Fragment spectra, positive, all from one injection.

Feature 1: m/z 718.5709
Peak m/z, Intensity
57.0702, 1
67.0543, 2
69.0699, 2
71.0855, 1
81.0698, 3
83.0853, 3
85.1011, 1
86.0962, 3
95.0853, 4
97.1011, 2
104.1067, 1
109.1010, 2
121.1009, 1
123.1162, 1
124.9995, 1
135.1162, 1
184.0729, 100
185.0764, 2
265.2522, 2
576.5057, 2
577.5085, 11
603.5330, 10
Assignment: Lipid: PC O-32:1 (C40H80NO7P, [M+H]+). Retention 18.1 min. Energy setting: 27.5.
Peaks:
603.5330 C39H71O4+
95.0853 C7H11+

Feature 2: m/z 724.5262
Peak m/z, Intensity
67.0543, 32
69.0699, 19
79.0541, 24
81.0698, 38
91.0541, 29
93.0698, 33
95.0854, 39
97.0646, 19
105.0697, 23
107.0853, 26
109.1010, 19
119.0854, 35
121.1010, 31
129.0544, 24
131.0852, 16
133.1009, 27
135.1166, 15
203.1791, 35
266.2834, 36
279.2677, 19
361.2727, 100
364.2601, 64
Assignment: The ion is C41H75NO7P+. Confidence 1.00. Retention 18.2 min. Energy setting: 27.5.
Peaks:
364.2601 C18H39NO4P+
361.2727 C23H37O3+
279.2677 C19H35O+
266.2834 C18H36N+
203.1791 C15H23+
135.1166 C10H15+
133.1009 C10H13+
131.0852 C10H11+
129.0544 C6H9O3+
121.1010 C9H13+
119.0854 C9H11+
109.1010 C8H13+
107.0853 C8H11+
105.0697 C8H9+
97.0646 C6H9O+
95.0854 C7H11+
93.0698 C7H9+
91.0541 C7H7+
81.0698 C6H9+
79.0541 C6H7+
69.0699 C5H9+
67.0543 C5H7+

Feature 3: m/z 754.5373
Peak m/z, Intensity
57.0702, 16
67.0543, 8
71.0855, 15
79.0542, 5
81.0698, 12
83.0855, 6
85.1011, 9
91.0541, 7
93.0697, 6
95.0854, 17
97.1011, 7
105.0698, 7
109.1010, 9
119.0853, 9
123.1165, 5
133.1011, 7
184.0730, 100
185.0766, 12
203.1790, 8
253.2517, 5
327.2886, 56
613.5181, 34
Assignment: The ion is C42H77NO8P+. Confidence 1.00. Retention 18.2 min. Energy setting: 27.5.
Peaks:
613.5181 C40H69O4+
327.2886 C20H39O3+
253.2517 C17H33O+
203.1790 C15H23+
133.1011 C10H13+
123.1165 C9H15+
119.0853 C9H11+
109.1010 C8H13+
105.0698 C8H9+
97.1011 C7H13+
95.0854 C7H11+
93.0697 C7H9+
91.0541 C7H7+
85.1011 C6H13+
83.0855 C6H11+
81.0698 C6H9+
79.0542 C6H7+
71.0855 C5H11+
67.0543 C5H7+
57.0702 C4H9+

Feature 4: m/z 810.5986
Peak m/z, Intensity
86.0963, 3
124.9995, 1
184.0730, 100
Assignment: Ion C46H85NO8P+, likely [M+H]+ of C46H84NO8P; structure open. Likely class: Glycerophospholipids. Confidence 1.00. Retention 18.2 min. Energy setting: 27.5.

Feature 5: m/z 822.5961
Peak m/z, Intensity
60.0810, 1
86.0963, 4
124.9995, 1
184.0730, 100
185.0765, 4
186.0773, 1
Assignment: The ion is C47H85NO8P+. Likely class: Glycerophospholipids. Confidence 0.99. Retention 18.2 min. Energy setting: 27.5.

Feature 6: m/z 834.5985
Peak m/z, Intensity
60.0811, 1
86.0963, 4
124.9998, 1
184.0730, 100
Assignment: Lipid PC 40:6 (C48H84NO8P, [M+H]+); chains and positions are not fixed. Confidence 0.98. Retention 18.2 min. Energy setting: 27.5.
Peaks:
86.0963 C5H12N+

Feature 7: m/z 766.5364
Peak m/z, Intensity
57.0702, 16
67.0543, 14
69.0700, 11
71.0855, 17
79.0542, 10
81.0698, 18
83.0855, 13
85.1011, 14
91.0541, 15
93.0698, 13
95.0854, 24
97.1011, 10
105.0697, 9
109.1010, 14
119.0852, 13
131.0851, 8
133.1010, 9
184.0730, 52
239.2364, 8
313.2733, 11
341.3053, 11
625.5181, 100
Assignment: The ion is C43H77NO8P+. Likely class: Glycerophospholipids. Confidence 0.99. Retention 18.2 min. Energy setting: 27.5.
Peaks:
625.5181 C41H69O4+
341.3053 C21H41O3+
313.2733 C19H37O3+
239.2364 C16H31O+
133.1010 C10H13+
131.0851 C10H11+
119.0852 C9H11+
109.1010 C8H13+
105.0697 C8H9+
97.1011 C7H13+
95.0854 C7H11+
93.0698 C7H9+
91.0541 C7H7+
85.1011 C6H13+
83.0855 C6H11+
81.0698 C6H9+
79.0542 C6H7+
71.0855 C5H11+
69.0700 C5H9+
67.0543 C5H7+
57.0702 C4H9+

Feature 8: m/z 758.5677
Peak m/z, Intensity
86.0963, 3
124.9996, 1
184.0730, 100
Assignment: Lipid PC 34:2 (C42H80NO8P, [M+H]+); chains and positions are not fixed. Confidence 0.99. Retention 18.2 min. Energy setting: 27.5.

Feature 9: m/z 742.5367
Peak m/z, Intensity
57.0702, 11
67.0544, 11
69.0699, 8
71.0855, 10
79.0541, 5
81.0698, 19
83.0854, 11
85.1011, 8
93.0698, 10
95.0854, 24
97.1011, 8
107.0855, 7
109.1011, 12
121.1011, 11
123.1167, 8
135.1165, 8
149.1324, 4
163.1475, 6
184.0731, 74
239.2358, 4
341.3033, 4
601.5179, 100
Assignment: The ion is C41H77NO8P+. Likely class: Glycerophospholipids. Confidence 1.00. Retention 18.2 min. Energy setting: 27.5.
Peaks:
601.5179 C39H69O4+
341.3033 C21H41O3+
163.1475 C12H19+
149.1324 C11H17+
135.1165 C10H15+
123.1167 C9H15+
121.1011 C9H13+
109.1011 C8H13+
107.0855 C8H11+
97.1011 C7H13+
95.0854 C7H11+
93.0698 C7H9+
85.1011 C6H13+
83.0854 C6H11+
81.0698 C6H9+
79.0541 C6H7+
71.0855 C5H11+
69.0699 C5H9+
67.0544 C5H7+
57.0702 C4H9+

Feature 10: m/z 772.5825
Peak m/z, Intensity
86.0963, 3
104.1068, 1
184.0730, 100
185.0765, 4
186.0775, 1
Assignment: The ion is C43H83NO8P+. Confidence 1.00. Retention 18.2 min. Energy setting: 27.5.

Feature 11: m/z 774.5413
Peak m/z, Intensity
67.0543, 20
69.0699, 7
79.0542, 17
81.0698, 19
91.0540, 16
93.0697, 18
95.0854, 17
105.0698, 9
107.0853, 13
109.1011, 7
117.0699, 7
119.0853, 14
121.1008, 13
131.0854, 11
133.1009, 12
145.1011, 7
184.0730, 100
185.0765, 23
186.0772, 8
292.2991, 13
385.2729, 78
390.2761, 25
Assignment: The ion is C45H77NO7P+. Confidence 0.99. Retention 18.2 min. Energy setting: 27.5.
Peaks:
390.2761 C20H41NO4P+
385.2729 C25H37O3+
292.2991 C20H38N+
145.1011 C11H13+
133.1009 C10H13+
131.0854 C10H11+
121.1008 C9H13+
119.0853 C9H11+
117.0699 C9H9+
109.1011 C8H13+
107.0853 C8H11+
105.0698 C8H9+
95.0854 C7H11+
93.0697 C7H9+
91.0540 C7H7+
81.0698 C6H9+
79.0542 C6H7+
69.0699 C5H9+
67.0543 C5H7+

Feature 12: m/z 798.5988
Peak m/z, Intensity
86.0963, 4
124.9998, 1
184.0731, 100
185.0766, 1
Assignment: Best ion formula, uncertain: C45H85NO8P+. Retention 18.2 min. Energy setting: 27.5.

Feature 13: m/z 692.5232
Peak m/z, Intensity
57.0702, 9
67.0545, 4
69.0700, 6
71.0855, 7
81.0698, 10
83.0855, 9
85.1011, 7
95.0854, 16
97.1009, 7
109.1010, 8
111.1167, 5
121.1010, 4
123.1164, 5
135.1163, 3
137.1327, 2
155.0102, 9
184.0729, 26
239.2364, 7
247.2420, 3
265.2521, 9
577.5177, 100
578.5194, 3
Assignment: The ion is C37H75NO8P+. Likely class: Glycerophospholipids. Confidence 1.00. Retention 18.3 min. Energy setting: 27.5.
Peaks:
265.2521 C18H33O+
239.2364 C16H31O+
155.0102 C3H8O5P+
123.1164 C9H15+
121.1010 C9H13+
111.1167 C8H15+
109.1010 C8H13+
97.1009 C7H13+
95.0854 C7H11+
85.1011 C6H13+
83.0855 C6H11+
81.0698 C6H9+
71.0855 C5H11+
69.0700 C5H9+
67.0545 C5H7+
57.0702 C4H9+

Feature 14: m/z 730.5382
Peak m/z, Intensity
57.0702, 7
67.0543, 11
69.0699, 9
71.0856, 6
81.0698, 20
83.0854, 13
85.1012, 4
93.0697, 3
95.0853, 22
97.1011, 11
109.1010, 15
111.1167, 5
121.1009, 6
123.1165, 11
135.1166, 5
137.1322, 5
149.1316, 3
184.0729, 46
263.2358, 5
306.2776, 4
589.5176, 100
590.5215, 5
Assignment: The ion is C40H77NO8P+. Likely class: Glycerophospholipids. Confidence 1.00. Retention 18.3 min. Energy setting: 27.5.
Peaks:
589.5176 C38H69O4+
306.2776 C20H36NO+
263.2358 C18H31O+
137.1322 C10H17+
135.1166 C10H15+
123.1165 C9H15+
121.1009 C9H13+
111.1167 C8H15+
109.1010 C8H13+
97.1011 C7H13+
95.0853 C7H11+
85.1012 C6H13+
83.0854 C6H11+
81.0698 C6H9+
71.0856 C5H11+
69.0699 C5H9+
67.0543 C5H7+
57.0702 C4H9+

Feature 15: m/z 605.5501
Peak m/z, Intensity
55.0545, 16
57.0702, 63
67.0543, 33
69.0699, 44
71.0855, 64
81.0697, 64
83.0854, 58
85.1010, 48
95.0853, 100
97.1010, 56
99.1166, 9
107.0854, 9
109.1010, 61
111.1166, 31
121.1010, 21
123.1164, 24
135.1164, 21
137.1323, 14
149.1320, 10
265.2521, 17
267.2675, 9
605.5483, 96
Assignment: The ion is C39H73O4+. Confidence 1.00. Retention 18.3 min. Energy setting: 27.5.
Peaks:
605.5483 precursor
267.2675 C18H35O+
265.2521 C18H33O+
149.1320 C11H17+
137.1323 C10H17+
135.1164 C10H15+
123.1164 C9H15+
121.1010 C9H13+
111.1166 C8H15+
109.1010 C8H13+
107.0854 C8H11+
99.1166 C7H15+
97.1010 C7H13+
95.0853 C7H11+
85.1010 C6H13+
83.0854 C6H11+
81.0697 C6H9+
71.0855 C5H11+
69.0699 C5H9+
67.0543 C5H7+
57.0702 C4H9+
55.0545 C4H7+

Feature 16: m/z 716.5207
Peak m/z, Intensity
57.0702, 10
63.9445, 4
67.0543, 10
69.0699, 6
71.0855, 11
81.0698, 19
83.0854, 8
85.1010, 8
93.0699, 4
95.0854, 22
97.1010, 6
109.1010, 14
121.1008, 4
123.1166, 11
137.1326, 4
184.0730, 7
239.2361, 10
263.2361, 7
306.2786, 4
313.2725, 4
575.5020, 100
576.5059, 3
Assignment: The ion is C39H75NO8P+. Confidence 1.00. Retention 18.3 min. Energy setting: 27.5.
Peaks:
575.5020 C37H67O4+
306.2786 C20H36NO+
263.2361 C18H31O+
239.2361 C16H31O+
137.1326 C10H17+
123.1166 C9H15+
109.1010 C8H13+
97.1010 C7H13+
95.0854 C7H11+
85.1010 C6H13+
83.0854 C6H11+
81.0698 C6H9+
71.0855 C5H11+
69.0699 C5H9+
67.0543 C5H7+
57.0702 C4H9+

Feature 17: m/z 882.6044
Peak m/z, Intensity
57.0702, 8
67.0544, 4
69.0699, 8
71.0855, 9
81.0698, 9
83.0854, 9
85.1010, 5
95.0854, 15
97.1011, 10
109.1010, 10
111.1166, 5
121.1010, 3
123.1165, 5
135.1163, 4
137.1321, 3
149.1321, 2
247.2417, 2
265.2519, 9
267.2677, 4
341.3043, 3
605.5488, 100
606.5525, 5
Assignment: PI 36:1, C45H85O13P, [M+NH4]+; phosphatidylinositol by its class-specific fragments. Retention 18.3 min. Energy setting: 27.5.
Peaks:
605.5488 C39H73O4+
267.2677 C18H35O+
265.2519 C18H33O+
123.1165 C9H15+
111.1166 C8H15+
109.1010 C8H13+
97.1011 C7H13+
95.0854 C7H11+
85.1010 C6H13+
83.0854 C6H11+
81.0698 C6H9+
71.0855 C5H11+
69.0699 C5H9+
67.0544 C5H7+
57.0702 C4H9+

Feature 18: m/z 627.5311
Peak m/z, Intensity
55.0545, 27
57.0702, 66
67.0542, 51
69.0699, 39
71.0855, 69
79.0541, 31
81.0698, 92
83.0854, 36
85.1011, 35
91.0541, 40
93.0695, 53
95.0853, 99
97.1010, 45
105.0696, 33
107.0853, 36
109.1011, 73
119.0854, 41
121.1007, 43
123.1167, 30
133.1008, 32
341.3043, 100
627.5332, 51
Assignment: The ion is C39H72NaO4+. This ion alone may not settle the call. Confidence 0.98. Retention 18.3 min. Energy setting: 27.5.
Peaks:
627.5332 precursor
341.3043 C21H41O3+
133.1008 C10H13+
123.1167 C9H15+
121.1007 C9H13+
119.0854 C9H11+
109.1011 C8H13+
107.0853 C8H11+
105.0696 C8H9+
97.1010 C7H13+
95.0853 C7H11+
93.0695 C7H9+
91.0541 C7H7+
85.1011 C6H13+
83.0854 C6H11+
81.0698 C6H9+
79.0541 C6H7+
71.0855 C5H11+
69.0699 C5H9+
67.0542 C5H7+
57.0702 C4H9+
55.0545 C4H7+

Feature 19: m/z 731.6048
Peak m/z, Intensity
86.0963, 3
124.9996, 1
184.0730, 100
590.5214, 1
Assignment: The ion is C41H84N2O6P+. Confidence 1.00. Retention 18.3 min. Energy setting: 27.5.

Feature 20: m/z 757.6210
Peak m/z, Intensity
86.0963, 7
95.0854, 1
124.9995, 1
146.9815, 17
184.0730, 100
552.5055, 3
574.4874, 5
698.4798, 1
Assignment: Lipid SM 38:2;O2 (C43H85N2O6P, [M+H]+); chains and positions are not fixed. Confidence 0.99. Retention 18.3 min. Energy setting: 27.5.
Peaks:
86.0963 C5H12N+

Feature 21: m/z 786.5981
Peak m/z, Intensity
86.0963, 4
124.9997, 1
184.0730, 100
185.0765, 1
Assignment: The ion is C44H85NO8P+. Likely class: Glycerophospholipids. Confidence 1.00. Retention 18.3 min. Energy setting: 27.5.

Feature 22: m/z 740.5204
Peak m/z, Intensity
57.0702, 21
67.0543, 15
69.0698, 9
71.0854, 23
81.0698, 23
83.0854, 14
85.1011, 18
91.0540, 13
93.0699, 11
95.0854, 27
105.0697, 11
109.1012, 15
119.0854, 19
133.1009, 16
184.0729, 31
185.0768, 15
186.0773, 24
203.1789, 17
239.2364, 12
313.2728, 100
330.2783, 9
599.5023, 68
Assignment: The ion is C41H75NO8P+. Confidence 1.00. Retention 18.3 min. Energy setting: 27.5.
Peaks:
599.5023 C39H67O4+
330.2783 C22H36NO+
313.2728 C19H37O3+
239.2364 C16H31O+
203.1789 C15H23+
133.1009 C10H13+
119.0854 C9H11+
109.1012 C8H13+
105.0697 C8H9+
95.0854 C7H11+
93.0699 C7H9+
91.0540 C7H7+
85.1011 C6H13+
83.0854 C6H11+
81.0698 C6H9+
71.0854 C5H11+
69.0698 C5H9+
67.0543 C5H7+
57.0702 C4H9+

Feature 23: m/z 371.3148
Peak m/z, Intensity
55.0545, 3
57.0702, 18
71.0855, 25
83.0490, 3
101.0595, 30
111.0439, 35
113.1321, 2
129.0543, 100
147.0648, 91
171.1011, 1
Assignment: Putatively Di(2-ethylhexyl) adipate (C22H42O4, [M+H]+): CCCCC(CC)COC(=O)CCCCC(=O)OCC(CC)CCCC. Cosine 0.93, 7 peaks. Retention 18.3 min. Energy setting: 27.5.
Peaks:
147.0648 C6H11O4+
129.0543 C6H9O3+
111.0439 C6H7O2+
101.0595 C5H9O2+
71.0855 C5H11+
57.0702 C4H9+
55.0545 C4H7+

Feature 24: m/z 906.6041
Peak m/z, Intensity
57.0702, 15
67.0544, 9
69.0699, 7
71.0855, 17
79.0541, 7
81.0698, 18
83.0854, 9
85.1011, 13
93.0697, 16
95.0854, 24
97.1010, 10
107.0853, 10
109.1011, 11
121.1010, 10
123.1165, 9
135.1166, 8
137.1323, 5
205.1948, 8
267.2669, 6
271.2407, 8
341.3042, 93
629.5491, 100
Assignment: phosphatidylinositol; PI 38:3; C47H85O13P; [M+NH4]+. Retention 18.3 min. Energy setting: 27.5.
Peaks:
629.5491 C41H73O4+
341.3042 C21H41O3+
271.2407 C20H31+
267.2669 C18H35O+
205.1948 C15H25+
137.1323 C10H17+
135.1166 C10H15+
123.1165 C9H15+
121.1010 C9H13+
109.1011 C8H13+
107.0853 C8H11+
97.1010 C7H13+
95.0854 C7H11+
93.0697 C7H9+
85.1011 C6H13+
83.0854 C6H11+
81.0698 C6H9+
79.0541 C6H7+
71.0855 C5H11+
69.0699 C5H9+
67.0544 C5H7+
57.0702 C4H9+

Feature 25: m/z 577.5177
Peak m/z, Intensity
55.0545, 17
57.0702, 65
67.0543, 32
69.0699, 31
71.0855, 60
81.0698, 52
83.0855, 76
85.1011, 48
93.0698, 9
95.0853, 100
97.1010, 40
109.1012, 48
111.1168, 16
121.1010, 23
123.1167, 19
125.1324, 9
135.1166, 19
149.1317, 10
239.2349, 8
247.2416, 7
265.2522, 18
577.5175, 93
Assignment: The ion is C37H69O4+. Confidence 1.00. Retention 18.3 min. Energy setting: 27.5.
Peaks:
577.5175 precursor
265.2522 C18H33O+
247.2416 C18H31+
149.1317 C11H17+
135.1166 C10H15+
125.1324 C9H17+
123.1167 C9H15+
121.1010 C9H13+
111.1168 C8H15+
109.1012 C8H13+
97.1010 C7H13+
95.0853 C7H11+
93.0698 C7H9+
85.1011 C6H13+
83.0855 C6H11+
81.0698 C6H9+
71.0855 C5H11+
69.0699 C5H9+
67.0543 C5H7+
57.0702 C4H9+
55.0545 C4H7+

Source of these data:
Instrument: Thermo Q Exactive Orbitrap
Sample metadata: method: positive mode; run type: pooled QC; treatment: Control Diet; genotype: CHCHD10 S55L Het; sample source: Heart; material: Heart
Dataset: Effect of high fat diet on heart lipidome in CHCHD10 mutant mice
